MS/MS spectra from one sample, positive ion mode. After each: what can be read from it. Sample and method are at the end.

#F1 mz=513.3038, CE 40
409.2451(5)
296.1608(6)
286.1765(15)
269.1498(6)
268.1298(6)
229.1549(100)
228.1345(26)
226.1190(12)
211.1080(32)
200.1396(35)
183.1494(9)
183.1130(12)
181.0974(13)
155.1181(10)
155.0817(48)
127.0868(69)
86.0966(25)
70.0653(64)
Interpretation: C23H41N6O7+; most likely C23H40N6O7 as [M+H]+. No structure assigned. Confidence 0.98.
Peaks: 70.0653 = C4H8N+; 86.0966 = C5H12N+; 127.0868 = C6H11N2O+; 155.0817 = C7H11N2O2+; 155.1181 = C8H15N2O+; 181.0974 = C9H13N2O2+; 183.1130 = C9H15N2O2+; 183.1494 = C10H19N2O+; 200.1396 = C9H18N3O2+; 211.1080 = C10H15N2O3+; 226.1190 = C10H16N3O3+; 228.1345 = C10H18N3O3+; 229.1549 = C11H21N2O3+; 268.1298 = C12H18N3O4+; 269.1498 = C13H21N2O4+; 286.1765 = C13H24N3O4+; 296.1608 = C14H22N3O4+; 409.2451 = C20H33N4O5+

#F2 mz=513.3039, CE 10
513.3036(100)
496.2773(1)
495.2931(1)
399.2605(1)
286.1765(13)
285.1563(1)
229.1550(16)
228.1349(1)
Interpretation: C23H41N6O7+; most likely C23H40N6O7 as [M+H]+. No structure assigned. Confidence 1.00.
Peaks: 228.1349 = C10H18N3O3+; 229.1550 = C11H21N2O3+; 285.1563 = C12H21N4O4+; 286.1765 = C13H24N3O4+; 399.2605 = C19H35N4O5+; 495.2931 = C23H39N6O6+ loss of H2O; 496.2773 = C23H38N5O7+ loss of NH3; 513.3036 = C23H41N6O7+ precursor

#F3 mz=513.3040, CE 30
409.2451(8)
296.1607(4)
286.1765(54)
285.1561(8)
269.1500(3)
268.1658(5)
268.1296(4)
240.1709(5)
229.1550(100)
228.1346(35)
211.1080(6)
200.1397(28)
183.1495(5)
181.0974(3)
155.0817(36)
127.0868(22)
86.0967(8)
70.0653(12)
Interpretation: C23H41N6O7+; most likely C23H40N6O7 as [M+H]+. No structure assigned. Class: Polypeptides. Confidence 1.00.
Peaks: 70.0653 = C4H8N+; 86.0967 = C5H12N+; 127.0868 = C6H11N2O+; 155.0817 = C7H11N2O2+; 183.1495 = C10H19N2O+; 200.1397 = C9H18N3O2+; 211.1080 = C10H15N2O3+; 228.1346 = C10H18N3O3+; 229.1550 = C11H21N2O3+; 240.1709 = C12H22N3O2+; 268.1296 = C12H18N3O4+; 268.1658 = C13H22N3O3+; 285.1561 = C12H21N4O4+; 286.1765 = C13H24N3O4+; 409.2451 = C20H33N4O5+

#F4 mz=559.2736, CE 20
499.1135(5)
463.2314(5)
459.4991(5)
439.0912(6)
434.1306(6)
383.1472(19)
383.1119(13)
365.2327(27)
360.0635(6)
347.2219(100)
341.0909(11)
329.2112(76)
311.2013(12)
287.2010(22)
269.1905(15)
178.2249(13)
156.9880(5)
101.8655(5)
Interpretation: Ion formula C27H43O12+; adduct and structure open. Confidence 0.94.
Peaks: 269.1905 = C19H25O+; 287.2010 = C19H27O2+; 329.2112 = C21H29O3+; 347.2219 = C21H31O4+; 365.2327 = C21H33O5+

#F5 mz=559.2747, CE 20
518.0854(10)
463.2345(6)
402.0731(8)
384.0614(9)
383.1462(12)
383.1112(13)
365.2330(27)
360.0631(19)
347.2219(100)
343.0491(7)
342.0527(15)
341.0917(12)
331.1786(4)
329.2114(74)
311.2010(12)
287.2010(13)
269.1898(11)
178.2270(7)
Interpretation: Ion formula C27H43O12+; adduct and structure open. Confidence 0.94.
Peaks: 269.1898 = C19H25O+; 287.2010 = C19H27O2+; 329.2114 = C21H29O3+; 347.2219 = C21H31O4+; 365.2330 = C21H33O5+; 463.2345 = C25H35O8+ loss of C2H8O4

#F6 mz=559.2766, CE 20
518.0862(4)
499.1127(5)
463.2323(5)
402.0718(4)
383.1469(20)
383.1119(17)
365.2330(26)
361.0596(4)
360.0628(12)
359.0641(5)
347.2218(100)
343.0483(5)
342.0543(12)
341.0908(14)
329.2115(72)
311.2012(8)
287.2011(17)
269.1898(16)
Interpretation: Ion formula C27H43O12+; adduct and structure open. Confidence 0.94.
Peaks: 269.1898 = C19H25O+; 287.2011 = C19H27O2+; 329.2115 = C21H29O3+; 347.2218 = C21H31O4+; 365.2330 = C21H33O5+; 463.2323 = C25H35O8+ loss of C2H8O4

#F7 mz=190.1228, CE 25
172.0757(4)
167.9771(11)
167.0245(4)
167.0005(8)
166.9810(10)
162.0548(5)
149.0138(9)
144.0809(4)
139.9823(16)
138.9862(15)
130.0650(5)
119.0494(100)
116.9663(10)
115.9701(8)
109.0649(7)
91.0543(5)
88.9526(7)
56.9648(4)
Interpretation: Ion formula C12H16NO+; adduct and structure open. Confidence 0.93.
Peaks: 91.0543 = C7H7+ loss of C5H9NO; 109.0649 = C7H9O+ loss of C5H7N; 119.0494 = C8H7O+ loss of C4H9N; 130.0650 = C9H8N+ loss of C3H8O

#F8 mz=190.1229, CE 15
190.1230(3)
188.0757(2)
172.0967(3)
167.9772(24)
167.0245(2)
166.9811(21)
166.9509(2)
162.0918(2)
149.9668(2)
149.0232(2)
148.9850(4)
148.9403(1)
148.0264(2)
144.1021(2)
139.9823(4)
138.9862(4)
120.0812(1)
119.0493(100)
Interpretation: Ion formula C12H16NO+; adduct and structure open. Class: Benzene and substituted derivatives. Confidence 0.93.
Peaks: 119.0493 = C8H7O+ loss of C4H9N; 190.1230 = C12H16NO+ precursor

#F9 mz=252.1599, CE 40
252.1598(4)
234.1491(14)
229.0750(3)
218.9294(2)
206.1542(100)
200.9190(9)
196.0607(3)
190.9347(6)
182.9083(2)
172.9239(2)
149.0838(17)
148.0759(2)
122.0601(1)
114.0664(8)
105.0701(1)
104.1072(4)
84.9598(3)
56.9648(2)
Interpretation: C14H22NO3+; most likely C14H21NO3 as [M+H]+. No structure assigned. Confidence 0.95.
Peaks: 149.0838 = C9H11NO+•; 206.1542 = C13H20NO+ loss of CH2O2; 234.1491 = C14H20NO2+ loss of H2O; 252.1598 = C14H22NO3+ precursor

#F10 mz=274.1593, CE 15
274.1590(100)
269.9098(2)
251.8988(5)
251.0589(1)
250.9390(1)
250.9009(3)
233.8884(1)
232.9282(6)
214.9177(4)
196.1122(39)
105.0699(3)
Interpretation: C20H20N+; most likely C20H19N as [M+H]+. No structure assigned. Class: Benzene and substituted derivatives. Confidence 0.99.
Chance of each structure for C20H19N [M+H]+: N-phenyl-2-(1-phenylethyl)aniline, CC(c1ccccc1)c1ccccc1Nc1ccccc1: 0.40; CC(c1ccccc1)c1cccc(-c2ccccc2)c1N (in silico): 0.07; not listed: 0.53
Peaks: 105.0699 = C8H9+; 196.1122 = C14H14N+ loss of C6H6; 274.1590 = C20H20N+ precursor

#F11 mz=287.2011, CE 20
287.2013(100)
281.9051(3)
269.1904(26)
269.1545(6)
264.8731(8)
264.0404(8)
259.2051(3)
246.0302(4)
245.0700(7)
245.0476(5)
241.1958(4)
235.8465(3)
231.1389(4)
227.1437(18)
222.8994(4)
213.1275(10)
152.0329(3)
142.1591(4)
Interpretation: Ion formula C19H27O2+; adduct and structure open. May be an in-source fragment. Confidence 0.94.
Peaks: 213.1275 = C15H17O+ loss of C4H10O; 227.1437 = C16H19O+ loss of C3H8O; 231.1389 = C15H19O2+ loss of C4H8; 241.1958 = C18H25+ loss of CH2O2; 259.2051 = C18H27O+ loss of CO; 269.1904 = C19H25O+ loss of H2O; 287.2013 = C19H27O2+ precursor

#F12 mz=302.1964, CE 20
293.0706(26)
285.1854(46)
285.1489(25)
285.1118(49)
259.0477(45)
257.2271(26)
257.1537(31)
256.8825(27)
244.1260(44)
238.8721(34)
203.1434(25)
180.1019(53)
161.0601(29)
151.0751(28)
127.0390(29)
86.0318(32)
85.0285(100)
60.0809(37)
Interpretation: Lipid: CAR 8:1;O (C15H27NO5, [M+H]+).
Peaks: 60.0809 = C3H10N+; 85.0285 = C4H5O2+; 127.0390 = C6H7O3+; 151.0751 = C9H11O2+; 161.0601 = C10H9O2+; 203.1434 = C14H19O+ loss of CH9NO4

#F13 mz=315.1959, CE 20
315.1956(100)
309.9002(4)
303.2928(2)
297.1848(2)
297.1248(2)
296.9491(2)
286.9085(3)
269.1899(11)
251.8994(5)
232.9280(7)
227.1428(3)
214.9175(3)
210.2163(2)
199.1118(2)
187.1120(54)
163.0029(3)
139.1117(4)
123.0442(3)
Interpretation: Ion formula C20H27O3+; adduct and structure open. May be an in-source fragment. Confidence 0.99.
Peaks: 123.0442 = C7H7O2+; 139.1117 = C9H15O+; 187.1120 = C13H15O+; 227.1428 = C16H19O+ loss of C4H8O2; 269.1899 = C19H25O+ loss of CH2O2; 297.1848 = C20H25O2+ loss of H2O; 315.1956 = C20H27O3+ precursor

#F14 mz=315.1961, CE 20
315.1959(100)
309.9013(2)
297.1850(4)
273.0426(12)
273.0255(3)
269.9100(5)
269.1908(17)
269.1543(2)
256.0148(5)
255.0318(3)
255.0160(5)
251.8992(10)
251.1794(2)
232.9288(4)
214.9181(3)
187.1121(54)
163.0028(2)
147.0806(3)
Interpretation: Ion formula C20H27O3+; adduct and structure open. May be an in-source fragment. Confidence 1.00.
Peaks: 147.0806 = C10H11O+; 187.1121 = C13H15O+; 251.1794 = C19H23+ loss of CH2O2 + H2O; 269.1543 = C18H21O2+ loss of C2H6O; 269.1908 = C19H25O+ loss of CH2O2; 297.1850 = C20H25O2+ loss of H2O; 315.1959 = C20H27O3+ precursor

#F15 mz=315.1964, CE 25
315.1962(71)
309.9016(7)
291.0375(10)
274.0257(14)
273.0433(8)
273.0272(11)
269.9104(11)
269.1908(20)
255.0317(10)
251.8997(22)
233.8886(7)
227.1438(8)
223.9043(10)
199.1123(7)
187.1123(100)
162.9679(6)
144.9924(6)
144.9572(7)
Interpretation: Ion formula C20H27O3+; adduct and structure open. Class: Prenol lipids. May be an in-source fragment. Confidence 0.99.
Peaks: 187.1123 = C13H15O+; 199.1123 = C14H15O+; 227.1438 = C16H19O+ loss of C4H8O2; 269.1908 = C19H25O+ loss of CH2O2; 315.1962 = C20H27O3+ precursor

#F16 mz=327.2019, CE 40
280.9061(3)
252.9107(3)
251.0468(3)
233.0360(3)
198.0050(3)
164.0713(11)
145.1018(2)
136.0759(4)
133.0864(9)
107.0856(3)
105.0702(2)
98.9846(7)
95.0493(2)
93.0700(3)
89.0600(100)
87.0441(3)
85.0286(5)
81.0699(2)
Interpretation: C14H30O8, seen as [M+H]+; assigned to heptaethylene glycol, OCCOCCOCCOCCOCCOCCOCCO. Confidence 0.94.
Chance of each structure for C14H30O8 [M+H]+: heptaethylene glycol, OCCOCCOCCOCCOCCOCCOCCO: 0.94; not listed: 0.06
Peaks: 85.0286 = C4H5O2+; 89.0600 = C4H9O2+ from *CCOCCO; 133.0864 = C6H13O3+ from *CCOCCOCCO

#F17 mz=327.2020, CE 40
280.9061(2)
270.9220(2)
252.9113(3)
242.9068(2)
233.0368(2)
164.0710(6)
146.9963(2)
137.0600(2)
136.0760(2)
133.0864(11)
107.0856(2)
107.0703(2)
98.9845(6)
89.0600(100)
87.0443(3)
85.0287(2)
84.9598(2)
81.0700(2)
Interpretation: C14H30O8, seen as [M+H]+; assigned to heptaethylene glycol, OCCOCCOCCOCCOCCOCCOCCO. Confidence 0.96.
Chance of each structure for C14H30O8 [M+H]+: heptaethylene glycol, OCCOCCOCCOCCOCCOCCOCCO: 0.96; not listed: 0.04
Peaks: 89.0600 = C4H9O2+ from *CCOCCO; 133.0864 = C6H13O3+ from *CCOCCOCCO

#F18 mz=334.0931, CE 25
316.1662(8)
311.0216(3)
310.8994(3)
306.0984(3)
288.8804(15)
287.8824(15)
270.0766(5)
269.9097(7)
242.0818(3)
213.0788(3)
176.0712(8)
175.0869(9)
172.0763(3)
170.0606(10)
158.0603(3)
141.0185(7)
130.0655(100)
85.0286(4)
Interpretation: Ion formula C16H16NO7+; adduct and structure open. Confidence 0.99.
Chance of each structure for C16H17NO8 [M+H-H2O]+: Indolylacetylglucuronide, O=C(Cc1c[nH]c2ccccc12)OC1OC(C(=O)O)C(O)C(O)C1O: 0.07; O=C(O)Cc1cn(C2OC(C(=O)O)C(O)C(O)C2O)c2ccccc12 (in silico): 0.04; not listed: 0.89
Peaks: 130.0655 = C9H8N+; 141.0185 = C6H5O4+; 170.0606 = C11H8NO+; 176.0712 = C10H10NO2+; 270.0766 = C15H12NO4+ loss of CH2O2 + H2O

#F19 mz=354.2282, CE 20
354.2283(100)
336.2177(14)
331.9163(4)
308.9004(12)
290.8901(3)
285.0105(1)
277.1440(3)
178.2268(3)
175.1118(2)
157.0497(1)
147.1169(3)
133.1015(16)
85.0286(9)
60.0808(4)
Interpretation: [M+H]+ of CAR 12:3;O, C19H31NO5 (rule-based lipid annotation).
Peaks: 60.0808 = C3H10N+; 85.0286 = C4H5O2+; 133.1015 = C10H13+; 147.1169 = C11H15+; 157.0497 = C7H9O4+; 175.1118 = C12H15O+; 277.1440 = C16H21O4+ loss of C3H11NO; 336.2177 = C19H30NO4+ loss of H2O; 354.2283 = C19H32NO5+ precursor

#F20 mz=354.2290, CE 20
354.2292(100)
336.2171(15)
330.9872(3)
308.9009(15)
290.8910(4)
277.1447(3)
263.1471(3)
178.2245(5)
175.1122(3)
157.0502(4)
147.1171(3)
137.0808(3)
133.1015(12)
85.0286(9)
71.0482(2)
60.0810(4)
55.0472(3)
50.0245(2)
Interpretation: Fragments are those of a acylcarnitine. Mass fits CAR 12:3;O, C19H31NO5, as [M+H]+. Only the carbons, unsaturation and extra oxygens of the chain are known.
Peaks: 60.0810 = C3H10N+; 85.0286 = C4H5O2+; 133.1015 = C10H13+; 137.0808 = C5H13O4+; 147.1171 = C11H15+; 157.0502 = C7H9O4+; 175.1122 = C12H15O+; 277.1447 = C16H21O4+ loss of C3H11NO; 336.2171 = C19H30NO4+ loss of H2O; 354.2292 = C19H32NO5+ precursor

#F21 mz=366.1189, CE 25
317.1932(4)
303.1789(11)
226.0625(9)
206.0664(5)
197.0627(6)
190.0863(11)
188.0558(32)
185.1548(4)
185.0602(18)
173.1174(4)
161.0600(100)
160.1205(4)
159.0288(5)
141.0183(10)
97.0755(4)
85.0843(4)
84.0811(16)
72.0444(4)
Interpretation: Tentative composition C17H20NO8+. Confidence 0.71.
Peaks: 84.0811 = C5H10N+; 141.0183 = C6H5O4+; 159.0288 = C6H7O5+; 161.0600 = C10H9O2+; 185.0602 = C12H9O2+; 188.0558 = C7H10NO5+; 190.0863 = C11H12NO2+; 206.0664 = C7H12NO6+

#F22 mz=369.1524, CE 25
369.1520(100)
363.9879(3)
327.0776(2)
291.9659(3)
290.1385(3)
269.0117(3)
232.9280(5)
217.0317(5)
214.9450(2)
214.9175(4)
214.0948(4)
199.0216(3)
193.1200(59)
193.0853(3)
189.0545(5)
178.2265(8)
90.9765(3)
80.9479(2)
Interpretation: C16H26NaO8+; most likely C16H26O8 as [M+Na]+. No structure assigned. Confidence 0.95.
Peaks: 189.0545 = C11H9O3+; 193.0853 = C11H13O3+; 193.1200 = C10H18NaO2+; 199.0216 = C6H8NaO6+; 217.0317 = C6H10NaO7+; 369.1520 = C16H26NaO8+ precursor

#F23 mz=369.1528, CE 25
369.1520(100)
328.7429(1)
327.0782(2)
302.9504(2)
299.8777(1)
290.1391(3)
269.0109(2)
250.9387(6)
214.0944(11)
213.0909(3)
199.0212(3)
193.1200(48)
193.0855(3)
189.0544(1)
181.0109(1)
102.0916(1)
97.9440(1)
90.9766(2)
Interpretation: C16H26NaO8+; most likely C16H26O8 as [M+Na]+. No structure assigned. Confidence 0.96.
Peaks: 193.0855 = C11H13O3+; 193.1200 = C10H18NaO2+; 199.0212 = C6H8NaO6+; 213.0909 = C14H13O2+; 369.1520 = C16H26NaO8+ precursor

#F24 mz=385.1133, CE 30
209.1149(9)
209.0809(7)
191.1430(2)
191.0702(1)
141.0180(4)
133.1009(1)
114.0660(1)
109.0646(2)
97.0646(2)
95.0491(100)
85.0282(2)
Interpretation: C17H21O10+; most likely C17H20O10 as [M+H]+. No structure assigned. Confidence 0.92.
Peaks: 95.0491 = C6H7O+; 209.0809 = C11H13O4+

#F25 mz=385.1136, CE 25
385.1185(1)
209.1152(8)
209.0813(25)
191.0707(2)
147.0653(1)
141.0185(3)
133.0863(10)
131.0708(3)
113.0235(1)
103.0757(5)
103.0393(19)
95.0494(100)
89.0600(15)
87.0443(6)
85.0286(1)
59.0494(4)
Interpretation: Ion formula C17H21O10+; adduct and structure open. Confidence 0.94.
Peaks: 87.0443 = C4H7O2+; 89.0600 = C4H9O2+; 95.0494 = C6H7O+; 103.0393 = C4H7O3+; 103.0757 = C5H11O2+; 133.0863 = C6H13O3+; 209.0813 = C11H13O4+

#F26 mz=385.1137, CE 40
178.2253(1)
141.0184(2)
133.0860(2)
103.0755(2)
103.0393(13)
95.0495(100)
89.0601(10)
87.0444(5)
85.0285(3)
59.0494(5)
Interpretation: Tentative composition C17H21O10+. Confidence 0.81.
Peaks: 59.0494 = C3H7O+; 87.0444 = C4H7O2+; 89.0601 = C4H9O2+; 95.0495 = C6H7O+; 103.0393 = C4H7O3+

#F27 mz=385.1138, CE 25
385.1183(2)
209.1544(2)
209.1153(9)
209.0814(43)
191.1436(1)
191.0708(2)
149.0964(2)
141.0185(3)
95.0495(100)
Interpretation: Ion formula C17H21O10+; adduct and structure open. Confidence 0.94.
Peaks: 95.0495 = C6H7O+; 209.0814 = C11H13O4+

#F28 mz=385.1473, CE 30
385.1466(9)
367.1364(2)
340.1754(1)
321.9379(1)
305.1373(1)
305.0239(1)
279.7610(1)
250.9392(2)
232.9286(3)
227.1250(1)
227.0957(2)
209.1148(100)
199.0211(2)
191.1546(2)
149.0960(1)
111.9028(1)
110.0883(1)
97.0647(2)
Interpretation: C16H26NaO9+; most likely C16H26O9 as [M+Na]+. No structure assigned. Confidence 0.95.
Peaks: 209.1148 = C10H18NaO3+; 385.1466 = C16H26NaO9+ precursor

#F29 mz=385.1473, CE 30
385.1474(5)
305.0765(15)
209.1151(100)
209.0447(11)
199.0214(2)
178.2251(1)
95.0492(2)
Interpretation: C16H26NaO9+; most likely C16H26O9 as [M+Na]+. No structure assigned. Confidence 0.95.
Peaks: 209.0447 = C10H9O5+; 209.1151 = C10H18NaO3+; 385.1474 = C16H26NaO9+ precursor

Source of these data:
Study organism: Homo sapiens
Title: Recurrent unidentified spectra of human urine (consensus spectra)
